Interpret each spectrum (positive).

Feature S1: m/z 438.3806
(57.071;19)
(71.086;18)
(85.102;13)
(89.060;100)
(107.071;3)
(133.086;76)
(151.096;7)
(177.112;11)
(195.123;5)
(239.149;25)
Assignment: Peaks explained: 195.123 C8H19O5+, 85.102 C6H13+, 71.086 C5H11+, 57.071 C4H9+. C23H52NO6+; most likely C23H48O6 as [M+NH4]+. No structure assigned. Class: Organooxygen compounds. Confidence 0.92. Elutes at 78.4 min.
Possible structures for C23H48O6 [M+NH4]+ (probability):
- 2-[2-[2-[2-(2-tridecoxyethoxy)ethoxy]ethoxy]ethoxy]ethanol, CCCCCCCCCCCCCOCCOCCOCCOCCOCCO 0.30
- CCCCCCCCCCCC(C)OCCOCCOCCOCCOCCO (in silico) 0.07
- not listed 0.63

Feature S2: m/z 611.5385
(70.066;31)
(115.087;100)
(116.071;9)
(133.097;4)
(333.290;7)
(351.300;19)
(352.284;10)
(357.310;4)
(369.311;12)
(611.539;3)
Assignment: Fragment formulas: 133.097 C5H13N2O2+, 116.071 C5H10NO2+, 115.087 C5H11N2O+, 70.066 C4H8N+. C36H71N2O5+; most likely C36H70N2O5 as [M+H]+. No structure assigned. Class: Carboxylic acids and derivatives. Confidence 1.00. Elutes at 78.4 min.
Possible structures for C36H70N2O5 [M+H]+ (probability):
- CCCCCCCCCCCCCC(CC(=O)NC(CCCN)C(=O)O)OC(=O)CCCCCCCCCCCC(C)C (in silico) 0.08
- CC(C)CCCCCCCCCCCC(=O)OC(CCCCCCCCCCC(C)C)CC(=O)NC(CCCN)C(=O)O (in silico) 0.03
- not listed 0.89

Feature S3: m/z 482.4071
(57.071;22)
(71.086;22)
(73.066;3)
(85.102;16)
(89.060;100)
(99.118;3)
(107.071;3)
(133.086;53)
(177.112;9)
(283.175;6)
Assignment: C25H56NO7+; most likely C25H52O7 as [M+NH4]+. No structure assigned. Class: Organooxygen compounds. Confidence 0.99. Elutes at 78.5 min.
Possible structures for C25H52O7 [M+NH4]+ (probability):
- CCCCCCCCCCCCCOCCOCCOCCOCCOCCOCCO 0.30
- CC(C)CCCCCCCCCCOCCOCCOCCOCCOCCOCCO 0.11
- not listed 0.59

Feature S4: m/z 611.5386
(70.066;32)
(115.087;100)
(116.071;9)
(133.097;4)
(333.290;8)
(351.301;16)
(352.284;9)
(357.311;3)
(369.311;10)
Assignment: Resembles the [M+H]+ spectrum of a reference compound (CCCCCCCCCCCCCCC(=O)OC(CCCCCCC)CCCCCCC(=O)NC(CCCN)C(=O)O, m/z 597.5201); the precursor differs by +CH2. That gives C36H70N2O5 ([M+H]+). Suggests one more CH2 (methylated form or homolog). The scaffold is a hypothesis. Elutes at 78.5 min.

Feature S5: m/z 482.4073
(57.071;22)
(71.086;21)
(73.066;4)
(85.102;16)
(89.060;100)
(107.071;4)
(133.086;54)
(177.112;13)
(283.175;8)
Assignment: C25H56NO7+; most likely C25H52O7 as [M+NH4]+. No structure assigned. Confidence 0.99. Elutes at 78.5 min.
Possible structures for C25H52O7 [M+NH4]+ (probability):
- CCCCCCCCCCCCCOCCOCCOCCOCCOCCOCCO 0.30
- CC(C)CCCCCCCCCCOCCOCCOCCOCCOCCOCCO 0.11
- not listed 0.59

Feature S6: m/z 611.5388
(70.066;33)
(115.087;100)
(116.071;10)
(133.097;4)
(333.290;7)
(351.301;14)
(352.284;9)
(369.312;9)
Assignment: C36H71N2O5+; most likely C36H70N2O5 as [M+H]+. No structure assigned. Class: Carboxylic acids and derivatives. Confidence 1.00. Elutes at 78.5 min.
Possible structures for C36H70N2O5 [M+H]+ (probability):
- CCCCCCCCCCCCCC(CC(=O)NC(CCCN)C(=O)O)OC(=O)CCCCCCCCCCCC(C)C (in silico) 0.08
- CC(C)CCCCCCCCCCCC(=O)OC(CCCCCCCCCCC(C)C)CC(=O)NC(CCCN)C(=O)O (in silico) 0.03
- not listed 0.89

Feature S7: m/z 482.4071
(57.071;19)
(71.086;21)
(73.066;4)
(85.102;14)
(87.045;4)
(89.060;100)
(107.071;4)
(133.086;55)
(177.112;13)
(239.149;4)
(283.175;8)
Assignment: Assigned ions: 85.102 C6H13+, 71.086 C5H11+, 57.071 C4H9+. C25H56NO7+; most likely C25H52O7 as [M+NH4]+. No structure assigned. Class: Organooxygen compounds. Confidence 0.99. Elutes at 78.5 min.
Possible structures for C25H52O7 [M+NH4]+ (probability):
- CCCCCCCCCCCCCOCCOCCOCCOCCOCCOCCO 0.30
- CC(C)CCCCCCCCCCOCCOCCOCCOCCOCCOCCO 0.11
- not listed 0.59

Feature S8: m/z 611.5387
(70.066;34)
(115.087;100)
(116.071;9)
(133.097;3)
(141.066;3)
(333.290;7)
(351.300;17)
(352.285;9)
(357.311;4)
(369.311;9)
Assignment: C36H71N2O5+; most likely C36H70N2O5 as [M+H]+. No structure assigned. Class: Carboxylic acids and derivatives. Confidence 1.00. Elutes at 78.5 min.
Possible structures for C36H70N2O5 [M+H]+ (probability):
- CCCCCCCCCCCCCC(CC(=O)NC(CCCN)C(=O)O)OC(=O)CCCCCCCCCCCC(C)C (in silico) 0.08
- CC(C)CCCCCCCCCCCC(=O)OC(CCCCCCCCCCC(C)C)CC(=O)NC(CCCN)C(=O)O (in silico) 0.03
- not listed 0.89

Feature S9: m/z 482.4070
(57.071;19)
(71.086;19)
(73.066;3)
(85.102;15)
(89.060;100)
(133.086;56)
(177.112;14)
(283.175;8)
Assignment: Peaks explained: 85.102 C6H13+, 71.086 C5H11+, 57.071 C4H9+. C25H56NO7+; most likely C25H52O7 as [M+NH4]+. No structure assigned. Class: Organooxygen compounds. Confidence 0.99. Elutes at 78.5 min.
Possible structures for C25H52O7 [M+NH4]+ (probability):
- CCCCCCCCCCCCCOCCOCCOCCOCCOCCOCCO 0.30
- CC(C)CCCCCCCCCCOCCOCCOCCOCCOCCOCCO 0.11
- not listed 0.59

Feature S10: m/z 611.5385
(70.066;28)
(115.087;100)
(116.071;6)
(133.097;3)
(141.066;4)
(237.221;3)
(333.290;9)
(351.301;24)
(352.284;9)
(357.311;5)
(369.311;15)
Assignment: C36H71N2O5+; most likely C36H70N2O5 as [M+H]+. No structure assigned. Class: Carboxylic acids and derivatives. Confidence 1.00. Elutes at 78.5 min.
Possible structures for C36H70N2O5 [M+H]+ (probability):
- CCCCCCCCCCCCCC(CC(=O)NC(CCCN)C(=O)O)OC(=O)CCCCCCCCCCCC(C)C (in silico) 0.08
- CC(C)CCCCCCCCCCCC(=O)OC(CCCCCCCCCCC(C)C)CC(=O)NC(CCCN)C(=O)O (in silico) 0.03
- not listed 0.89

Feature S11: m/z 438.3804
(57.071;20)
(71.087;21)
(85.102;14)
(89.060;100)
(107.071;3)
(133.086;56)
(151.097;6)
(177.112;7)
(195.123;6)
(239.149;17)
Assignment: Fragments: 71.087 C5H11+, 57.071 C4H9+. C23H52NO6+; most likely C23H48O6 as [M+NH4]+. No structure assigned. Class: Organooxygen compounds. Confidence 0.98. Elutes at 78.5 min.
Possible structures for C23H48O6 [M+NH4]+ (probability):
- 2-[2-[2-[2-(2-tridecoxyethoxy)ethoxy]ethoxy]ethoxy]ethanol, CCCCCCCCCCCCCOCCOCCOCCOCCOCCO 0.30
- not listed 0.70

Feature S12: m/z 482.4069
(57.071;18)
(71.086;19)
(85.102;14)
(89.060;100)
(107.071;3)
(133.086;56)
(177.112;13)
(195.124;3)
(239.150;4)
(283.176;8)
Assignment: Peaks explained: 71.086 C5H11+, 57.071 C4H9+. C25H56NO7+; most likely C25H52O7 as [M+NH4]+. No structure assigned. Class: Organooxygen compounds. Confidence 0.99. Elutes at 78.5 min.
Possible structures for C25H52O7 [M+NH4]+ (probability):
- CCCCCCCCCCCCCOCCOCCOCCOCCOCCOCCO 0.30
- CC(C)CCCCCCCCCCOCCOCCOCCOCCOCCOCCO 0.11
- not listed 0.59

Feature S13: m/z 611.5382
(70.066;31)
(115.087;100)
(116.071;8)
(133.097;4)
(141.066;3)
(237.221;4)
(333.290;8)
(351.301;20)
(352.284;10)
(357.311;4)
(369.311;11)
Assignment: C36H71N2O5+; most likely C36H70N2O5 as [M+H]+. No structure assigned. Class: Carboxylic acids and derivatives. Confidence 1.00. Elutes at 78.5 min.
Possible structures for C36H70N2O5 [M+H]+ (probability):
- CCCCCCCCCCCCCC(CC(=O)NC(CCCN)C(=O)O)OC(=O)CCCCCCCCCCCC(C)C (in silico) 0.08
- CC(C)CCCCCCCCCCCC(=O)OC(CCCCCCCCCCC(C)C)CC(=O)NC(CCCN)C(=O)O (in silico) 0.03
- not listed 0.89

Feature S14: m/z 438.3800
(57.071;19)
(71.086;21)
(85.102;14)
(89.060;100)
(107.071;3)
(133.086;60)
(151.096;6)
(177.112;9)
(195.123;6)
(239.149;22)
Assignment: C23H52NO6+; most likely C23H48O6 as [M+NH4]+. No structure assigned. Confidence 0.91. Elutes at 78.6 min.
Possible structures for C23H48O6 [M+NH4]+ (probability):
- 2-[2-[2-[2-(2-tridecoxyethoxy)ethoxy]ethoxy]ethoxy]ethanol, CCCCCCCCCCCCCOCCOCCOCCOCCOCCO 0.30
- CCCCCCCCCCCC(C)OCCOCCOCCOCCOCCO (in silico) 0.07
- not listed 0.63

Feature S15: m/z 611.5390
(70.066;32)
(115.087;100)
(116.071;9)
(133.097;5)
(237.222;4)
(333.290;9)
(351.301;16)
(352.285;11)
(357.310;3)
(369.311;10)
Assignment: Peaks explained: 115.087 C5H11N2O+, 70.066 C4H8N+. C36H71N2O5+; most likely C36H70N2O5 as [M+H]+. No structure assigned. Class: Carboxylic acids and derivatives. Confidence 1.00. Elutes at 78.6 min.
Possible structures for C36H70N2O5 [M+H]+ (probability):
- CCCCCCCCCCCCCC(CC(=O)NC(CCCN)C(=O)O)OC(=O)CCCCCCCCCCCC(C)C (in silico) 0.08
- CC(C)CCCCCCCCCCCC(=O)OC(CCCCCCCCCCC(C)C)CC(=O)NC(CCCN)C(=O)O (in silico) 0.03
- not listed 0.89

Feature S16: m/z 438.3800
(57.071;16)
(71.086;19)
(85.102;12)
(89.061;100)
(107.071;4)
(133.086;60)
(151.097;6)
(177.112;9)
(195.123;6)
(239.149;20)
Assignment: C23H52NO6+; most likely C23H48O6 as [M+NH4]+. No structure assigned. Class: Organooxygen compounds. Confidence 0.92. Elutes at 78.6 min.
Possible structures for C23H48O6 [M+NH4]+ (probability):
- 2-[2-[2-[2-(2-tridecoxyethoxy)ethoxy]ethoxy]ethoxy]ethanol, CCCCCCCCCCCCCOCCOCCOCCOCCOCCO 0.30
- CCCCCCCCCCCC(C)OCCOCCOCCOCCOCCO (in silico) 0.07
- not listed 0.63

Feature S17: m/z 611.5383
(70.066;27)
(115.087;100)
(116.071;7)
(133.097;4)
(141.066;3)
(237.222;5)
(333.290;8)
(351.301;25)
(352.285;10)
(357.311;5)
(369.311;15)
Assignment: C36H71N2O5+; most likely C36H70N2O5 as [M+H]+. No structure assigned. Class: Carboxylic acids and derivatives. Confidence 1.00. Elutes at 78.6 min.
Possible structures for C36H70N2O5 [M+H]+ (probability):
- CCCCCCCCCCCCCC(CC(=O)NC(CCCN)C(=O)O)OC(=O)CCCCCCCCCCCC(C)C (in silico) 0.08
- CC(C)CCCCCCCCCCCC(=O)OC(CCCCCCCCCCC(C)C)CC(=O)NC(CCCN)C(=O)O (in silico) 0.03
- not listed 0.89

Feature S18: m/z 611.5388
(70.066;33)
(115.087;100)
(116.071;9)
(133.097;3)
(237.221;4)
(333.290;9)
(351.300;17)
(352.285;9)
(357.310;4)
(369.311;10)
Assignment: Main product ions: 115.087 C5H11N2O+, 70.066 C4H8N+. C36H71N2O5+; most likely C36H70N2O5 as [M+H]+. No structure assigned. Class: Carboxylic acids and derivatives. Confidence 1.00. Elutes at 78.6 min.
Possible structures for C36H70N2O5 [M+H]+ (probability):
- CCCCCCCCCCCCCC(CC(=O)NC(CCCN)C(=O)O)OC(=O)CCCCCCCCCCCC(C)C (in silico) 0.08
- CC(C)CCCCCCCCCCCC(=O)OC(CCCCCCCCCCC(C)C)CC(=O)NC(CCCN)C(=O)O (in silico) 0.03
- not listed 0.89

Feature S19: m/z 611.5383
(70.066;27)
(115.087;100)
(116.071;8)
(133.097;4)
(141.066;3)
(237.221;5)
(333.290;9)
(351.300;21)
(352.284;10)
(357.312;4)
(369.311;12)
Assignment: C36H71N2O5+; most likely C36H70N2O5 as [M+H]+. No structure assigned. Confidence 1.00. Elutes at 78.6 min.
Possible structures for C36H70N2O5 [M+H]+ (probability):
- CCCCCCCCCCCCCC(CC(=O)NC(CCCN)C(=O)O)OC(=O)CCCCCCCCCCCC(C)C (in silico) 0.08
- CC(C)CCCCCCCCCCCC(=O)OC(CCCCCCCCCCC(C)C)CC(=O)NC(CCCN)C(=O)O (in silico) 0.03
- not listed 0.89

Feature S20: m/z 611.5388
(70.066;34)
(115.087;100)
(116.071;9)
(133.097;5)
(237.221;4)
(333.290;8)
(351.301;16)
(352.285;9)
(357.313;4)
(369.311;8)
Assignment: Peaks explained: 115.087 C5H11N2O+, 70.066 C4H8N+. C36H71N2O5+; most likely C36H70N2O5 as [M+H]+. No structure assigned. Class: Carboxylic acids and derivatives. Confidence 1.00. Elutes at 78.6 min.
Possible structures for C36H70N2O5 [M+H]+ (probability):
- CCCCCCCCCCCCCC(CC(=O)NC(CCCN)C(=O)O)OC(=O)CCCCCCCCCCCC(C)C (in silico) 0.08
- CC(C)CCCCCCCCCCCC(=O)OC(CCCCCCCCCCC(C)C)CC(=O)NC(CCCN)C(=O)O (in silico) 0.03
- not listed 0.89

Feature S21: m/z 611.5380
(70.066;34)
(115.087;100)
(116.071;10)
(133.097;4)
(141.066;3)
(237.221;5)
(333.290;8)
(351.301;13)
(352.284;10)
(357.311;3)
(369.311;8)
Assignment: Fragments: 116.071 C5H10NO2+, 115.087 C5H11N2O+, 70.066 C4H8N+. C36H71N2O5+; most likely C36H70N2O5 as [M+H]+. No structure assigned. Confidence 1.00. Elutes at 78.7 min.
Possible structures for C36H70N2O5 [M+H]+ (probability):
- CCCCCCCCCCCCCC(CC(=O)NC(CCCN)C(=O)O)OC(=O)CCCCCCCCCCCC(C)C (in silico) 0.08
- CC(C)CCCCCCCCCCCC(=O)OC(CCCCCCCCCCC(C)C)CC(=O)NC(CCCN)C(=O)O (in silico) 0.03
- not listed 0.89

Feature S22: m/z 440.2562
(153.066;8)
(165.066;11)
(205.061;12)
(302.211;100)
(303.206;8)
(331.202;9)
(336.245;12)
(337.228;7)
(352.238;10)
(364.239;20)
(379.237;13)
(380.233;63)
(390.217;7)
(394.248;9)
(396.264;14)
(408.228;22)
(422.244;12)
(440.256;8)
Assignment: Not annotated. Elutes at 78.7 min.

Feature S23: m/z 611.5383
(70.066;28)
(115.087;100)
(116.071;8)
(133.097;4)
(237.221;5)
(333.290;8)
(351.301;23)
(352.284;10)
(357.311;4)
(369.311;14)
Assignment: C36H71N2O5+; most likely C36H70N2O5 as [M+H]+. No structure assigned. Class: Carboxylic acids and derivatives. Confidence 1.00. Elutes at 78.7 min.
Possible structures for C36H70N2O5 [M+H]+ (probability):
- CCCCCCCCCCCCCC(CC(=O)NC(CCCN)C(=O)O)OC(=O)CCCCCCCCCCCC(C)C (in silico) 0.08
- CC(C)CCCCCCCCCCCC(=O)OC(CCCCCCCCCCC(C)C)CC(=O)NC(CCCN)C(=O)O (in silico) 0.03
- not listed 0.89

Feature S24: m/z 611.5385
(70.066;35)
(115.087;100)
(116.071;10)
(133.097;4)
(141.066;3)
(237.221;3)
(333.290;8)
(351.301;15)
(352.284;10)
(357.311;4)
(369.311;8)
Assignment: Main product ions: 115.087 C5H11N2O+, 70.066 C4H8N+. C36H71N2O5+; most likely C36H70N2O5 as [M+H]+. No structure assigned. Class: Carboxylic acids and derivatives. Confidence 1.00. Elutes at 78.7 min.
Possible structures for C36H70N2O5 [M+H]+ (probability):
- CCCCCCCCCCCCCC(CC(=O)NC(CCCN)C(=O)O)OC(=O)CCCCCCCCCCCC(C)C (in silico) 0.08
- CC(C)CCCCCCCCCCCC(=O)OC(CCCCCCCCCCC(C)C)CC(=O)NC(CCCN)C(=O)O (in silico) 0.03
- not listed 0.89

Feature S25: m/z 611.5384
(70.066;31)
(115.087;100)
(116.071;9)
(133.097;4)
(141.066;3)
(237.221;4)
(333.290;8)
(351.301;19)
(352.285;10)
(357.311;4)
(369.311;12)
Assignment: C36H71N2O5+; most likely C36H70N2O5 as [M+H]+. No structure assigned. Class: Carboxylic acids and derivatives. Confidence 1.00. Elutes at 78.7 min.
Possible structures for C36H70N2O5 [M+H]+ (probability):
- CCCCCCCCCCCCCC(CC(=O)NC(CCCN)C(=O)O)OC(=O)CCCCCCCCCCCC(C)C (in silico) 0.08
- CC(C)CCCCCCCCCCCC(=O)OC(CCCCCCCCCCC(C)C)CC(=O)NC(CCCN)C(=O)O (in silico) 0.03
- not listed 0.89

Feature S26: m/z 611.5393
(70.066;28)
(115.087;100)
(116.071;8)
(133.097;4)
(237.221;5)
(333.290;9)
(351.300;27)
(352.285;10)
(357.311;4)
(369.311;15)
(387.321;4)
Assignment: Fragments: 116.071 C5H10NO2+, 115.087 C5H11N2O+, 70.066 C4H8N+. C36H71N2O5+; most likely C36H70N2O5 as [M+H]+. No structure assigned. Class: Carboxylic acids and derivatives. Confidence 1.00. Elutes at 78.8 min.
Possible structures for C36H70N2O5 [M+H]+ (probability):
- CCCCCCCCCCCCCC(CC(=O)NC(CCCN)C(=O)O)OC(=O)CCCCCCCCCCCC(C)C (in silico) 0.08
- CC(C)CCCCCCCCCCCC(=O)OC(CCCCCCCCCCC(C)C)CC(=O)NC(CCCN)C(=O)O (in silico) 0.03
- not listed 0.89

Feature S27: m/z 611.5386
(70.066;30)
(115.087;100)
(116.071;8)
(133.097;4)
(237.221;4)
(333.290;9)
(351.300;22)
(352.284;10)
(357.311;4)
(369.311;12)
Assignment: C36H71N2O5+; most likely C36H70N2O5 as [M+H]+. No structure assigned. Class: Carboxylic acids and derivatives. Confidence 1.00. Elutes at 78.8 min.
Possible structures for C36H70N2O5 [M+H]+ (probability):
- CCCCCCCCCCCCCC(CC(=O)NC(CCCN)C(=O)O)OC(=O)CCCCCCCCCCCC(C)C (in silico) 0.08
- CC(C)CCCCCCCCCCCC(=O)OC(CCCCCCCCCCC(C)C)CC(=O)NC(CCCN)C(=O)O (in silico) 0.03
- not listed 0.89

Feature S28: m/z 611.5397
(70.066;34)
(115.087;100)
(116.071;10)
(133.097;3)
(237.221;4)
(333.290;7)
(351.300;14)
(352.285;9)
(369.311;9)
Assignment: C36H71N2O5+; most likely C36H70N2O5 as [M+H]+. No structure assigned. Confidence 1.00. Elutes at 78.8 min.
Possible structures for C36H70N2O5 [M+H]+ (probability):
- CCCCCCCCCCCCCC(CC(=O)NC(CCCN)C(=O)O)OC(=O)CCCCCCCCCCCC(C)C (in silico) 0.08
- CC(C)CCCCCCCCCCCC(=O)OC(CCCCCCCCCCC(C)C)CC(=O)NC(CCCN)C(=O)O (in silico) 0.03
- not listed 0.89

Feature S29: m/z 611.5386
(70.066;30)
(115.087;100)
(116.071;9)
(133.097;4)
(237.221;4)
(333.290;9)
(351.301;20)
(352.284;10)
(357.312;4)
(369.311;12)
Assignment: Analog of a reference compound (CCCCCCCCCCCCCCC(=O)OC(CCCCCCC)CCCCCCC(=O)NC(CCCN)C(=O)O); mass difference +14.0157, +CH2. Formula C36H70N2O5, [M+H]+. Reads as one more CH2 (methylated form or homolog). The scaffold is a hypothesis. Elutes at 78.8 min.

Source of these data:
Source: Streptomyces coelicolor
Instrument: Diones UltiMate 3000
Preparation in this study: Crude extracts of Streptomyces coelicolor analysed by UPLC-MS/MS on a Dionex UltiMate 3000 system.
Data set: Streptomyces data August 2019
Tags: Streptomyces
MassIVE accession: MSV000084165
